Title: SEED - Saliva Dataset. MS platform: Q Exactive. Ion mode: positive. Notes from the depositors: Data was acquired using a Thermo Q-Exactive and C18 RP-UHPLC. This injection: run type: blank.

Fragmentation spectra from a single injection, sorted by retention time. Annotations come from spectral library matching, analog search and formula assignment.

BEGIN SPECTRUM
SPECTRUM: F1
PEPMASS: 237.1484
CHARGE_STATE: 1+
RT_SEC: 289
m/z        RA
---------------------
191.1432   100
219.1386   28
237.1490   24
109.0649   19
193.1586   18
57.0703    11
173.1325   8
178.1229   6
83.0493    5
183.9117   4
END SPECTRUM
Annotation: C14H21O3+; most likely C14H20O3 as [M+H]+. No structure assigned. Confidence 0.93.
Peak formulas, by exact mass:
- 57.0703: C4H9+
- 83.0493: C5H7O+
- 109.0649: C7H9O+
- 173.1325: C13H17+ (CH2O2 + H2O lost)
- 191.1432: C13H19O+ (CH2O2 lost)
- 193.1586: C13H21O+ (CO2 lost)
- 219.1386: C14H19O2+ (H2O lost)
- 237.1490: C14H21O3+ (precursor)

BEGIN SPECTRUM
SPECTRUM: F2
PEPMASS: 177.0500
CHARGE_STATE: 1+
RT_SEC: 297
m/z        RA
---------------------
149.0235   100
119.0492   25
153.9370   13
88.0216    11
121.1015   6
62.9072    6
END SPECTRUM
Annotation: Not annotated.

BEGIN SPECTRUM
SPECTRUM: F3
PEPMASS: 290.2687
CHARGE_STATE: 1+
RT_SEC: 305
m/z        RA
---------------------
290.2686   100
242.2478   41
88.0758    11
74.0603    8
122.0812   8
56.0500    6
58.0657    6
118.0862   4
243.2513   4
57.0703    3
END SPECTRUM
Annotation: Composition C16H36NO3+; not identified further. Likely class: Organonitrogen compounds. Confidence 0.99.
Peak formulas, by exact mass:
- 56.0500: C3H6N+
- 57.0703: C4H9+
- 58.0657: C3H8N+
- 74.0603: C3H8NO+
- 88.0758: C4H10NO+
- 118.0862: C5H12NO2+
- 122.0812: C4H12NO3+
- 242.2478: C15H32NO+ (CH4O2 lost)
- 290.2686: C16H36NO3+ (precursor)

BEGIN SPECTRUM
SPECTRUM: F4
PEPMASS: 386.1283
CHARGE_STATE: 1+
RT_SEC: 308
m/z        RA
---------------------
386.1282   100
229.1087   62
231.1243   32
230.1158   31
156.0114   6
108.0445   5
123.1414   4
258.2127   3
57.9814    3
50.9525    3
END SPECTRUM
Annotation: C18H20N5O3S+; most likely C18H19N5O3S as [M+H]+. No structure assigned. Confidence 0.98.
Possible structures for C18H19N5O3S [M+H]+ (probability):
- Nc1ccc(S(=O)(=O)Nc2nc3ccccc3nc2N2CCOCC2)cc1 11%
- none of these 89%
Peak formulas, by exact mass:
- 108.0445: C6H6NO+
- 156.0114: C6H6NO2S+
- 229.1087: C12H13N4O+
- 230.1158: C12H14N4O+•
- 231.1243: C12H15N4O+
- 386.1282: C18H20N5O3S+ (precursor)

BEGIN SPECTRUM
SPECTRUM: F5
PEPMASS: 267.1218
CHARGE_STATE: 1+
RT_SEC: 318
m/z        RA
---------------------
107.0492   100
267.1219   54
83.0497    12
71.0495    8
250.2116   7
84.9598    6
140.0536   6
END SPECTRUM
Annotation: Composition C14H19O5+; not identified further. Confidence 0.99.
Peak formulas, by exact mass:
- 71.0495: C4H7O+
- 83.0497: C5H7O+
- 107.0492: C7H7O+
- 267.1219: C14H19O5+ (precursor)

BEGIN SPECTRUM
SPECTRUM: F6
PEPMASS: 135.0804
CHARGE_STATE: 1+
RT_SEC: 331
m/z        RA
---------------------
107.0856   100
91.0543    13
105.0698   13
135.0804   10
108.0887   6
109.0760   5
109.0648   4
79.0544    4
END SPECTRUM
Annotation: Composition C9H11O+; not identified further. Confidence 1.00.
Peak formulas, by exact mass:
- 79.0544: C6H7+ (C3H4O lost)
- 91.0543: C7H7+ (C2H4O lost)
- 105.0698: C8H9+ (CH2O lost)
- 107.0856: C8H11+ (CO lost)
- 109.0648: C7H9O+ (C2H2 lost)
- 135.0804: C9H11O+ (precursor)

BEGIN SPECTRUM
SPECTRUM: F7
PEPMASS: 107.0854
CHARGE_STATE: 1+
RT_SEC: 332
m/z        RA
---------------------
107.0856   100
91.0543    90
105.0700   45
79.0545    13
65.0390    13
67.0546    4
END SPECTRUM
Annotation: Composition C8H11+; not identified further. Confidence 1.00.
Peak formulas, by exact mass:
- 65.0390: C5H5+ (C3H6 lost)
- 67.0546: C5H7+ (C3H4 lost)
- 79.0545: C6H7+ (C2H4 lost)
- 91.0543: C7H7+ (CH4 lost)
- 107.0856: C8H11+ (precursor)

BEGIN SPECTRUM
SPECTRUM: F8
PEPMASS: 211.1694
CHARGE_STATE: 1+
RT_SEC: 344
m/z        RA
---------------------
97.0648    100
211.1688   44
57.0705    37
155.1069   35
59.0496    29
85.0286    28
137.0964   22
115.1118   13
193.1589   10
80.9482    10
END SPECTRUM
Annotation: Composition C13H23O2+; not identified further. Confidence 0.99.
Peak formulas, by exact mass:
- 57.0705: C4H9+
- 59.0496: C3H7O+
- 85.0286: C4H5O2+
- 97.0648: C6H9O+
- 115.1118: C7H15O+ (C6H8O lost)
- 137.0964: C9H13O+ (C4H10O lost)
- 155.1069: C9H15O2+ (C4H8 lost)
- 193.1589: C13H21O+ (H2O lost)
- 211.1688: C13H23O2+ (precursor)

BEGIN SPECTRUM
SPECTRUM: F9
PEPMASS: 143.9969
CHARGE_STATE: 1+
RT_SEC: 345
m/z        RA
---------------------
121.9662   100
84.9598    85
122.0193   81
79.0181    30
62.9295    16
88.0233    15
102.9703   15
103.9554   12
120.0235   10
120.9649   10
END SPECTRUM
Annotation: Not annotated.

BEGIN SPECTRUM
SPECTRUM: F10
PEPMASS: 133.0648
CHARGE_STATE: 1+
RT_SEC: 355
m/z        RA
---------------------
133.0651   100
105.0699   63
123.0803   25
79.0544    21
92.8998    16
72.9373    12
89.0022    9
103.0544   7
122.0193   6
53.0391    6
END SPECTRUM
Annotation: Composition C9H9O+; not identified further. Confidence 1.00.
Peak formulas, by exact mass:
- 53.0391: C4H5+ (C5H4O lost)
- 79.0544: C6H7+ (C3H2O lost)
- 103.0544: C8H7+ (CH2O lost)
- 105.0699: C8H9+ (CO lost)
- 133.0651: C9H9O+ (precursor)

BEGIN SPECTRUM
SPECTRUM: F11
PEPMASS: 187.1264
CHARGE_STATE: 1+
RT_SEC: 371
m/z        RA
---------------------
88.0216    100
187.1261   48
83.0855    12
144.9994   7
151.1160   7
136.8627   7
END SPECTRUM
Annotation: C9H19N2S+; most likely C9H18N2S as [M+H]+. No structure assigned. Confidence 0.92.
Possible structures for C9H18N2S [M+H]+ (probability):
- 3-butyl-2,3,6,7-tetrahydro-1,4-thiazepin-5-amine, CCCCC1CSCCC(N)=N1 4%
- N,4-diethyl-4-methyl-1,3-thiazinan-2-imine, CCN=C1NC(C)(CC)CCS1 4%
- CSCC(N)=NC1CCCCC1 (in silico) 4%
- none of these 88%
Peak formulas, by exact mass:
- 83.0855: C6H11+
- 88.0216: C3H6NS+ (C6H13N lost)
- 187.1261: C9H19N2S+ (precursor)

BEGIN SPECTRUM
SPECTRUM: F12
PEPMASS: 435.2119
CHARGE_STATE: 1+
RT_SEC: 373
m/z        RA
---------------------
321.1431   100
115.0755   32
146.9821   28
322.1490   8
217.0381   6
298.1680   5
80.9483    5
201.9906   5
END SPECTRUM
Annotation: C18H37NaO8P+; most likely C18H37O8P as [M+Na]+. No structure assigned. Likely class: Organic phosphoric acids and derivatives. Confidence 0.95.
Possible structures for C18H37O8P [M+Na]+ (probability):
- bis(2-butoxyethyl) 2-(4-oxobutoxy)ethyl phosphate, CCCCOCCOP(=O)(OCCOCCCC)OCCOCCCC=O 11%
- CCCCOCCOP(=O)(OCCOCCCC)OCCOC(=O)CCC (in silico) 8%
- CCCCOCCOP(=O)(OCCOCCCC)OCCOC(=O)C(C)C (in silico) 3%
- none of these 78%
Peak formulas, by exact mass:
- 115.0755: C6H11O2+
- 146.9821: C2H5NaO4P+
- 321.1431: C12H27NaO6P+

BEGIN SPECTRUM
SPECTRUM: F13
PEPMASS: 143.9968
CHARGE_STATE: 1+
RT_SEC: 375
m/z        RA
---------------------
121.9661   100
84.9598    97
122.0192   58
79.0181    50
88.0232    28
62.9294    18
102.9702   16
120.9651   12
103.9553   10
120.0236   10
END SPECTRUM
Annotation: Unknown.

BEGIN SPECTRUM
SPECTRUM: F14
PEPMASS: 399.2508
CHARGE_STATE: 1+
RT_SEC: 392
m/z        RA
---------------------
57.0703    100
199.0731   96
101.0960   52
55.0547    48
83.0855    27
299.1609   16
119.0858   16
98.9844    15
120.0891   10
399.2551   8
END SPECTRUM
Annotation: Composition C18H40O7P+; not identified further. Confidence 1.00.
Peak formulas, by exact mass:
- 55.0547: C4H7+
- 57.0703: C4H9+
- 83.0855: C6H11+
- 98.9844: H4O4P+
- 101.0960: C6H13O+
- 119.0858: C9H11+
- 199.0731: C6H16O5P+
- 299.1609: C12H28O6P+
- 399.2551: C18H40O7P+ (precursor)

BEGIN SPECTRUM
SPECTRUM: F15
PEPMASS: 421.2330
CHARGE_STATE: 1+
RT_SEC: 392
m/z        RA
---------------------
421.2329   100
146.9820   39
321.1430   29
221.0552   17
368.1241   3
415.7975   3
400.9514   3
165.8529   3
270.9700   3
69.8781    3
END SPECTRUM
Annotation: C18H39NaO7P+; most likely C18H39O7P as [M+Na]+. No structure assigned. Confidence 0.97.
Possible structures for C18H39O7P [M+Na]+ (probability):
- Tri(butoxyethyl)phosphate, CCCCOCCOP(=O)(OCCOCCCC)OCCOCCCC 17%
- none of these 83%
Peak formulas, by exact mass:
- 146.9820: C2H5NaO4P+
- 221.0552: C6H15NaO5P+
- 321.1430: C12H27NaO6P+
- 421.2329: C18H39NaO7P+ (precursor)

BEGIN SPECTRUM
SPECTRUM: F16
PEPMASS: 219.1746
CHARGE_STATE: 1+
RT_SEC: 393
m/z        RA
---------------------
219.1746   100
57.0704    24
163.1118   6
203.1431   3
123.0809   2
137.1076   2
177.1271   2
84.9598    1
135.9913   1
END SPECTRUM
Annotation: Composition C15H23O+; not identified further. Confidence 1.00.
Peak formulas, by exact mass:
- 57.0704: C4H9+
- 123.0809: C8H11O+ (C7H12 lost)
- 163.1118: C11H15O+ (C4H8 lost)
- 177.1271: C12H17O+ (C3H6 lost)
- 203.1431: C14H19O+ (CH4 lost)
- 219.1746: C15H23O+ (precursor)

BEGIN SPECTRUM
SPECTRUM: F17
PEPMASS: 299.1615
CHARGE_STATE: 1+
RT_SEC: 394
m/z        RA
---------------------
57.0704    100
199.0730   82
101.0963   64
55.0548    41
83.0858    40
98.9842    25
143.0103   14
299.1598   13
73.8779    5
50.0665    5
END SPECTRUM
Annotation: Putatively Bis(2-butoxyethyl) hydrogen phosphate (C12H27O6P, [M+H]+): CCCCOCCOP(=O)(O)OCCOCCCC Possibly an in-source product of F14.
Peak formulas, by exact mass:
- 55.0548: C4H7+
- 57.0704: C4H9+ (piece *CCCC)
- 83.0858: C6H11+
- 98.9842: H4O4P+
- 101.0963: C6H13O+ (piece *CCOCCCC)
- 143.0103: C2H8O5P+
- 199.0730: C6H16O5P+ (piece *OP(=O)(O)OCCOCCCC)
- 299.1598: C12H28O6P+ (precursor)

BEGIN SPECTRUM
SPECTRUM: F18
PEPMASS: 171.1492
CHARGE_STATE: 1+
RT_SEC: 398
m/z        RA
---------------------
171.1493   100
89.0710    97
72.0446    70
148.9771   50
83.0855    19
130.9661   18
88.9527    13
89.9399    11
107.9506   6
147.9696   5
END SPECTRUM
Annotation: C9H19N2O+; most likely C9H18N2O as [M+H]+. No structure assigned. Confidence 0.96.
Possible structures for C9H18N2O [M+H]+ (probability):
- 3-Cyclohexyl-1,1-dimethylurea, CN(C)C(=O)NC1CCCCC1 46%
- none of these 54%
Peak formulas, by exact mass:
- 72.0446: C3H6NO+ (C6H13N lost)
- 83.0855: C6H11+ (C3H8N2O lost)
- 89.0710: C3H9N2O+ (C6H10 lost)
- 171.1493: C9H19N2O+ (precursor)

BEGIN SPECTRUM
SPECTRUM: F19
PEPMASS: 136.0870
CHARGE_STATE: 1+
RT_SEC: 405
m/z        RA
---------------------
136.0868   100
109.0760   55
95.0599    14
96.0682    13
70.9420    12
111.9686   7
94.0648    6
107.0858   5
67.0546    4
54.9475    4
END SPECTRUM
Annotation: Composition C7H10N3+; not identified further. Confidence 1.00.
Peak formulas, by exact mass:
- 67.0546: C5H7+ (C2H3N3 lost)
- 94.0648: C6H8N+ (CH2N2 lost)
- 95.0599: C5H7N2+ (C2H3N lost)
- 109.0760: C6H9N2+ (HCN lost)
- 136.0868: C7H10N3+ (precursor)

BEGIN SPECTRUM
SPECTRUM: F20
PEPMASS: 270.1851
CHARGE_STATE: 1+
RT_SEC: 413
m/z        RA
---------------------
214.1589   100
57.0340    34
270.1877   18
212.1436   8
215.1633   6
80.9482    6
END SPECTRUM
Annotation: C18H24NO+; most likely C18H23NO as [M+H]+. No structure assigned. Confidence 0.96.
Peak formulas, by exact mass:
- 57.0340: C3H5O+
- 212.1436: C15H18N+ (C3H6O lost)
- 214.1589: C15H20N+ (C3H4O lost)
- 270.1877: C18H24NO+ (precursor)

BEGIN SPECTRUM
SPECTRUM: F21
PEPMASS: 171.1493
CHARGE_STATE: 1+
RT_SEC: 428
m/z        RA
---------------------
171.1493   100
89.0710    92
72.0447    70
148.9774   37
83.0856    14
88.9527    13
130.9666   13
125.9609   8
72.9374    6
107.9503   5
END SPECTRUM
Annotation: C9H19N2O+; most likely C9H18N2O as [M+H]+. No structure assigned. Confidence 0.96.
Possible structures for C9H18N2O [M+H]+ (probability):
- 3-Cyclohexyl-1,1-dimethylurea, CN(C)C(=O)NC1CCCCC1 46%
- none of these 54%
Peak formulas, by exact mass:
- 72.0447: C3H6NO+ (C6H13N lost)
- 83.0856: C6H11+ (C3H8N2O lost)
- 89.0710: C3H9N2O+ (C6H10 lost)
- 171.1493: C9H19N2O+ (precursor)

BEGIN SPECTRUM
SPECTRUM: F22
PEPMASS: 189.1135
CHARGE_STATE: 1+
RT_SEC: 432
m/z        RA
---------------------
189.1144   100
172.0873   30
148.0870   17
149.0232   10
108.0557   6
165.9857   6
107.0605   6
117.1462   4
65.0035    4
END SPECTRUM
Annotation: Composition C10H13N4+; not identified further. Confidence 0.92.
Peak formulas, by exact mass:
- 107.0605: C6H7N2+ (C4H6N2 lost)
- 108.0557: C5H6N3+ (C5H7N lost)
- 148.0870: C8H10N3+ (C2H3N lost)
- 172.0873: C10H10N3+ (NH3 lost)
- 189.1144: C10H13N4+ (precursor)

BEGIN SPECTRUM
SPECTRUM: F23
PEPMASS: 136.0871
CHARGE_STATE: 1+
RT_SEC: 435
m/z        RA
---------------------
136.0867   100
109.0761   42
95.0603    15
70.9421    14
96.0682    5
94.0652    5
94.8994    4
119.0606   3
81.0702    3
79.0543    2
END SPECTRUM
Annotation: Composition C7H10N3+; not identified further. Confidence 1.00.
Peak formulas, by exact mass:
- 79.0543: C6H7+ (CH3N3 lost)
- 81.0702: C6H9+ (CHN3 lost)
- 94.0652: C6H8N+ (CH2N2 lost)
- 95.0603: C5H7N2+ (C2H3N lost)
- 109.0761: C6H9N2+ (HCN lost)
- 119.0606: C7H7N2+ (NH3 lost)
- 136.0867: C7H10N3+ (precursor)

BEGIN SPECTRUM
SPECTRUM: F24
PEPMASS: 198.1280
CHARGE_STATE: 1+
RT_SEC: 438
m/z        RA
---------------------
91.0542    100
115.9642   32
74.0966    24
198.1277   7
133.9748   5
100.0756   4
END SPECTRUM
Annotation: Composition C14H16N+; not identified further. Confidence 0.97.
Peak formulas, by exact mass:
- 91.0542: C7H7+
- 198.1277: C14H16N+ (precursor)

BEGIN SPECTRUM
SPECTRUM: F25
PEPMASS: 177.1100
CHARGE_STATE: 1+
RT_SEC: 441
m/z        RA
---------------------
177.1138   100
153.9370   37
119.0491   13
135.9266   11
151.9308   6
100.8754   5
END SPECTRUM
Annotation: Unknown.

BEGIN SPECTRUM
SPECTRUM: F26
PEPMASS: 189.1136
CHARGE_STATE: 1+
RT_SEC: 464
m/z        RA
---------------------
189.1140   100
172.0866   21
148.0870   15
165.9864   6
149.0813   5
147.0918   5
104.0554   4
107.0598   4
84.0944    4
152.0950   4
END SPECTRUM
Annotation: Composition C10H13N4+; not identified further. Confidence 1.00.
Peak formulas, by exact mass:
- 107.0598: C6H7N2+ (C4H6N2 lost)
- 147.0918: C9H11N2+ (CH2N2 lost)
- 148.0870: C8H10N3+ (C2H3N lost)
- 149.0813: C7H9N4+ (C3H4 lost)
- 172.0866: C10H10N3+ (NH3 lost)
- 189.1140: C10H13N4+ (precursor)

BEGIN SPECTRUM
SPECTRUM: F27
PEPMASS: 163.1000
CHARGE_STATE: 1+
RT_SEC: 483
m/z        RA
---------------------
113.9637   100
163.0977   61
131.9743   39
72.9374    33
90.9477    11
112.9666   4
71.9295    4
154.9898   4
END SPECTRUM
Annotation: Unassigned.

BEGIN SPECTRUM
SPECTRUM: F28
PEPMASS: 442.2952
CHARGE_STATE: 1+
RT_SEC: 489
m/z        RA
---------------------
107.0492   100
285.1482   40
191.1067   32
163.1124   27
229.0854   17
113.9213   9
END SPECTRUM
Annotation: C27H40NO4+; most likely C27H36O4 as [M+NH4]+. No structure assigned. Confidence 0.96.
Peak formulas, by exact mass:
- 107.0492: C7H7O+
- 163.1124: C11H15O+
- 191.1067: C12H15O2+
- 229.0854: C14H13O3+
- 285.1482: C18H21O3+

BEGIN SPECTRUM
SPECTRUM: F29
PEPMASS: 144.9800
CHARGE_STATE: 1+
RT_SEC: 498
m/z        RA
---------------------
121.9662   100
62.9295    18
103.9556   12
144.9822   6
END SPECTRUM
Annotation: Unknown.

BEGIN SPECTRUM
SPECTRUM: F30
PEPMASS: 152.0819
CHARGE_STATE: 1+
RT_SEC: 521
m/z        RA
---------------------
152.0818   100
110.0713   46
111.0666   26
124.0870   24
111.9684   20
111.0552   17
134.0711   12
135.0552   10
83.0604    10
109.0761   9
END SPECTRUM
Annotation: Composition C7H10N3O+; not identified further. Confidence 1.00.
Peak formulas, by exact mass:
- 83.0604: C4H7N2+ (C3H3NO lost)
- 109.0761: C6H9N2+ (HNCO lost)
- 110.0713: C5H8N3+ (C2H2O lost)
- 111.0552: C5H7N2O+ (C2H3N lost)
- 124.0870: C6H10N3+ (CO lost)
- 134.0711: C7H8N3+ (H2O lost)
- 135.0552: C7H7N2O+ (NH3 lost)
- 152.0818: C7H10N3O+ (precursor)
